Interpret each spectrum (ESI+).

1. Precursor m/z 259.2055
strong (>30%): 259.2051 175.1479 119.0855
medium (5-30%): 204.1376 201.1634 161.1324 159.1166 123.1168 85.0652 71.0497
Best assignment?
Composition C18H27O+; not identified further. Likely class: Prenol lipids. (p = 1.00). Eluted at 54.5 min.
Annotated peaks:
- 259.2051 = precursor
- 201.1634 = C15H21+
- 175.1479 = C13H19+
- 161.1324 = C12H17+
- 159.1166 = C12H15+
- 123.1168 = C9H15+
- 119.0855 = C9H11+
- 85.0652 = C5H9O+
- 71.0497 = C4H7O+

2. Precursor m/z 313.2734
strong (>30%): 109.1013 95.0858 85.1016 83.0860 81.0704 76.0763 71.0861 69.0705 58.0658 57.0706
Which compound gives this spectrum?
Composition C19H37O3+; not identified further. Likely class: Glycerolipids. May be an in-source fragment. (p = 1.00). Eluted at 54.6 min.
Annotated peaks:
- 109.1013 = C8H13+
- 95.0858 = C7H11+
- 85.1016 = C6H13+
- 83.0860 = C6H11+
- 81.0704 = C6H9+
- 71.0861 = C5H11+
- 69.0705 = C5H9+
- 57.0706 = C4H9+

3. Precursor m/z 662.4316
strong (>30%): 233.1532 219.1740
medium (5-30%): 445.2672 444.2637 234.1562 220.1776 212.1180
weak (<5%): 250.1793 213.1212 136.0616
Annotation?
No annotation. Eluted at 54.6 min.

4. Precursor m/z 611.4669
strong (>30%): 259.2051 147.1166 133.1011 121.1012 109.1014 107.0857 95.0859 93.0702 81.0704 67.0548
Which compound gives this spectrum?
Composition C39H63O5+; not identified further. (p = 0.99). Eluted at 54.8 min.
Annotated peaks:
- 259.2051 = C18H27O+
- 147.1166 = C11H15+
- 133.1011 = C10H13+
- 121.1012 = C9H13+
- 109.1014 = C8H13+
- 107.0857 = C8H11+
- 95.0859 = C7H11+
- 93.0702 = C7H9+
- 81.0704 = C6H9+
- 67.0548 = C5H7+

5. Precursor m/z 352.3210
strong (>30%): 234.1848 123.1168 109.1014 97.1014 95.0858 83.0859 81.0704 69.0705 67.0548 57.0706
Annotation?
Composition C22H42NO2+; not identified further. (p = 0.99). Eluted at 55.1 min.
Annotated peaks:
- 123.1168 = C9H15+
- 109.1014 = C8H13+
- 97.1014 = C7H13+
- 95.0858 = C7H11+
- 83.0859 = C6H11+
- 81.0704 = C6H9+
- 69.0705 = C5H9+
- 67.0548 = C5H7+
- 57.0706 = C4H9+

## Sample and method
Sample origin: Nelumbo nucifera
Mass spectrometer: Q Exactive
Study design: Lotus leaf (Nelumbinis Folium) was analysed by LC-MS/MS for a GNPS molecular networking workshop.
Material: leaf
Method: Q Exactive
Study: Workshop molecular network
